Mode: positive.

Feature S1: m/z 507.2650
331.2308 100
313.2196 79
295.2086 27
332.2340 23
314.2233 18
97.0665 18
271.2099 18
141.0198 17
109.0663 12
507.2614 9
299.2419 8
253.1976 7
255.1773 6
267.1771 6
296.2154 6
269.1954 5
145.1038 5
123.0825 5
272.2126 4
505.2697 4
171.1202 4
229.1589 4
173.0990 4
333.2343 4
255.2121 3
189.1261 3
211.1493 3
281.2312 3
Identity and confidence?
C27H39O9+; most likely C27H38O9 as [M+H]+. No structure assigned. Likely class: Steroids and steroid derivatives. Confidence 0.91. Retention 4.2 min.
Chance of each structure for C27H38O9 [M+H]+: 11-Hydroxyprogesterone 11-glucuronide, CC(=O)C1CCC2C3CCC4=CC(=O)CCC4(C)C3C(OC3OC(C(=O)O)C(O)C(O)C3O)CC12C (26%) | something else (74%)
Fragment ions: 507.2614 C27H39O9+ precursor | 331.2308 C21H31O3+ | 313.2196 C21H29O2+ | 299.2419 C21H31O+ | 295.2086 C21H27O+ | 271.2099 C19H27O+ | 267.1771 C19H23O+ | 255.1773 C18H23O+ | 253.1976 C19H25+ | 141.0198 C6H5O4+ | 123.0825 C8H11O+ | 109.0663 C7H9O+ | 97.0665 C6H9O+

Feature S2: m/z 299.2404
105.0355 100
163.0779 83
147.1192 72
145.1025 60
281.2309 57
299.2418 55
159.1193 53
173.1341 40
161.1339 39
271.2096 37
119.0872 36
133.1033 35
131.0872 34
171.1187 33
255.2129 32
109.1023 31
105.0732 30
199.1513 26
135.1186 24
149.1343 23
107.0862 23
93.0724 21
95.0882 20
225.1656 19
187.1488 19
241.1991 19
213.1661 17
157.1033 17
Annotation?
The ion is C21H31O+. Likely class: Steroids and steroid derivatives. Confidence 1.00. Retention 4.6 min.
Chance of each structure: 5beta-pregnan-3,20-dione, CC(=O)C1CCC2C3CCC4CC(=O)CCC4(C)C3CCC12C as [M+H-H2O]+ (39%) | CC(=O)C1(O)CCC2C3CCC4CC(O)CCC4(C)C3CCC21C as [M+H-2H2O]+ (5%) | CC(=O)C1(O)CCC2C3CCC4CC=CCC4(C)C3CCC21C as [M+H-H2O]+ (in silico) (4%) | something else (52%)
Fragment ions: 299.2418 C21H31O+ precursor | 281.2309 C21H29+ loss of H2O | 271.2096 C19H27O+ loss of C2H4 | 255.2129 C19H27+ loss of C2H4O | 225.1656 C17H21+ loss of C4H10O | 213.1661 C16H21+ loss of C5H10O | 199.1513 C15H19+ | 187.1488 C14H19+ | 173.1341 C13H17+ | 171.1187 C13H15+ | 161.1339 C12H17+ | 159.1193 C12H15+ | 157.1033 C12H13+ | 149.1343 C11H17+ | 147.1192 C11H15+ | 145.1025 C11H13+ | 135.1186 C10H15+ | 133.1033 C10H13+ | 131.0872 C10H11+ | 119.0872 C9H11+ | 109.1023 C8H13+ | 107.0862 C8H11+ | 105.0355 C7H5O+

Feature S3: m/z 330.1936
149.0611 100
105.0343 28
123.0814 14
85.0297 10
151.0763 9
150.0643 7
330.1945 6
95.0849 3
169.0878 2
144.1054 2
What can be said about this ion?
The ion is C16H28NO6+. Likely class: Fatty Acyls. Confidence 0.91. Retention 2.7 min.
Fragment ions: 330.1945 C16H28NO6+ precursor | 151.0763 C9H11O2+ | 149.0611 C9H9O2+ | 123.0814 C8H11O+ | 105.0343 C7H5O+ | 85.0297 C4H5O2+

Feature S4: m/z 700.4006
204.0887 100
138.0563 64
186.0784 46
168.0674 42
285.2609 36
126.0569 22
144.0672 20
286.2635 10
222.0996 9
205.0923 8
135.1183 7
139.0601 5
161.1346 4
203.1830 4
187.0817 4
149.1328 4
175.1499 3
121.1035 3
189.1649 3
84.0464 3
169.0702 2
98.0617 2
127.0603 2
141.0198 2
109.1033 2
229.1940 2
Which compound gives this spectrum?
The ion is C35H58NO13+. Likely class: Steroids and steroid derivatives. Confidence 0.92. Retention 4.3 min.
Fragment ions: 285.2609 C21H33+ | 222.0996 C8H16NO6+ | 204.0887 C8H14NO5+ | 186.0784 C8H12NO4+ | 168.0674 C8H10NO3+ | 161.1346 C12H17+ | 149.1328 C11H17+ | 144.0672 C6H10NO3+ | 138.0563 C7H8NO2+ | 135.1183 C10H15+ | 126.0569 C6H8NO2+

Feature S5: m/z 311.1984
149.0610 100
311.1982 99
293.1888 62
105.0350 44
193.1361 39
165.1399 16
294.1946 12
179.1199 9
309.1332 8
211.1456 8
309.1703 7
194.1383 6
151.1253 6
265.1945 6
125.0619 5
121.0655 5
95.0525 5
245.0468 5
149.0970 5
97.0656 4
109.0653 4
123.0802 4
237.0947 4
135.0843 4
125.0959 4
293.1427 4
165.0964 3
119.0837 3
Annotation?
Tentative composition C16H27N2O4+. Confidence 0.77. Retention 3.3 min.
Fragment ions: 311.1982 C16H27N2O4+ precursor | 293.1888 C16H25N2O3+ loss of H2O | 265.1945 C15H25N2O2+ loss of CH2O2 | 211.1456 C11H19N2O2+ | 193.1361 C11H17N2O+ | 179.1199 C10H15N2O+ | 165.1399 C10H17N2+ | 151.1253 C9H15N2+ | 149.0970 C10H13O+ | 149.0610 C9H9O2+ | 125.0619 C7H9O2+ | 123.0802 C8H11O+ | 121.0655 C8H9O+ | 109.0653 C7H9O+ | 105.0350 C7H5O+ | 97.0656 C6H9O+

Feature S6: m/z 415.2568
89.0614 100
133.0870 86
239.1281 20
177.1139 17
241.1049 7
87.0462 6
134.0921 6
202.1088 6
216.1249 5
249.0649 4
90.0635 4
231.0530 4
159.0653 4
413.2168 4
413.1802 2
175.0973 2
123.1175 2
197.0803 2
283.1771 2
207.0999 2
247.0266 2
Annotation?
The ion is C18H39O10+. Likely class: Organooxygen compounds. Confidence 1.00. Retention 3.0 min.
Fragment ions: 177.1139 C8H17O4+ | 133.0870 C6H13O3+ | 89.0614 C4H9O2+ | 87.0462 C4H7O2+

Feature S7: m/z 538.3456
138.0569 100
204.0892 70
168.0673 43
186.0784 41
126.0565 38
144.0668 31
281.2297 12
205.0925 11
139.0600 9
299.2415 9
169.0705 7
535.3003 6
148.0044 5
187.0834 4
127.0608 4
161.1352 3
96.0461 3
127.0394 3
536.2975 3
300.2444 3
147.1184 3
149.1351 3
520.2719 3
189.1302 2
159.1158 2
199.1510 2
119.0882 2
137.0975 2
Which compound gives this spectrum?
C29H48NO8+; most likely C29H47NO8 as [M+H]+. No structure assigned. Confidence 0.91. Retention 4.2 min.
Fragment ions: 299.2415 C21H31O+ | 281.2297 C21H29+ | 204.0892 C8H14NO5+ | 186.0784 C8H12NO4+ | 168.0673 C8H10NO3+ | 144.0668 C6H10NO3+ | 138.0569 C7H8NO2+ | 126.0565 C6H8NO2+

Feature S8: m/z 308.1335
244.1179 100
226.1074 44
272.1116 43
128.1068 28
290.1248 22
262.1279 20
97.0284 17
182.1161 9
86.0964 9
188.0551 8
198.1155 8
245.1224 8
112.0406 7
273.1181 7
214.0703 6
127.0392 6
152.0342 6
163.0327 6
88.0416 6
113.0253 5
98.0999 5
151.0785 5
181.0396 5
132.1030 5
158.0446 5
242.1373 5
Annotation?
C12H22NO8+; most likely C12H21NO8 as [M+H]+. No structure assigned. Likely class: Carboxylic acids and derivatives. Confidence 0.96. Retention 0.4 min.
Chance of each structure for C12H21NO8 [M+H]+: CC(C)CC(NC(=O)C1OC(O)C(O)C(O)C1O)C(=O)O (in silico) (16%) | CC(C)CC(NC(=O)C(O)C(O)C(O)C(O)C=O)C(=O)O (in silico) (5%) | something else (79%)
Fragment ions: 290.1248 C12H20NO7+ loss of H2O | 272.1116 C12H18NO6+ loss of 2 H2O | 262.1279 C11H20NO6+ loss of CH2O2 | 244.1179 C11H18NO5+ loss of CH2O2 + H2O | 226.1074 C11H16NO4+ loss of CH6O4 | 214.0703 C9H12NO5+ loss of C3H10O3 | 198.1155 C10H16NO3+ | 188.0551 C7H10NO5+ | 158.0446 C6H8NO4+ | 152.0342 C7H6NO3+ | 132.1030 C6H14NO2+ | 128.1068 C7H14NO+ | 127.0392 C6H7O3+ | 113.0253 C5H5O3+ | 112.0406 C5H6NO2+ | 97.0284 C5H5O2+ | 88.0416 C3H6NO2+ | 86.0964 C5H12N+

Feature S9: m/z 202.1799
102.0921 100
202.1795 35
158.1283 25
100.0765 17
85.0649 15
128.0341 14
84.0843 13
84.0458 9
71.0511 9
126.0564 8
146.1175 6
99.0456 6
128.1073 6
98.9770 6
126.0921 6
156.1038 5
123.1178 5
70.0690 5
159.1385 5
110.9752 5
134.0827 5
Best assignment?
C11H24NO2+; most likely C11H23NO2 as [M+H]+. No structure assigned. Confidence 0.92. Retention 0.4 min.
Chance of each structure for C11H23NO2 [M+H]+: 4-Hydroxy-1-(2-hydroxyethyl)-2,2,6,6-tetramethylpiperidine, CC1(C)CC(O)CC(C)(C)N1CCO (30%) | something else (70%)
Fragment ions: 202.1795 C11H24NO2+ precursor | 159.1385 C9H19O2+ loss of C2H5N | 146.1175 C7H16NO2+ loss of C4H8 | 128.1073 C7H14NO+ loss of C4H10O | 123.1178 C9H15+ loss of C2H9NO2 | 102.0921 C5H12NO+ | 100.0765 C5H10NO+ | 99.0456 C5H7O2+ | 85.0649 C5H9O+ | 84.0458 C4H6NO+ | 71.0511 C4H7O+

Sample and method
Organism: Homo sapiens
MS platform: maXis
Preparation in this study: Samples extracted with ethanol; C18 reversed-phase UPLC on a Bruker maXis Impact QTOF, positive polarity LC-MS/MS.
Method: C18 RP-UPLC maXis Impact positive mode
Clinical group: healthy late preterm infant
Material: feces
Tags: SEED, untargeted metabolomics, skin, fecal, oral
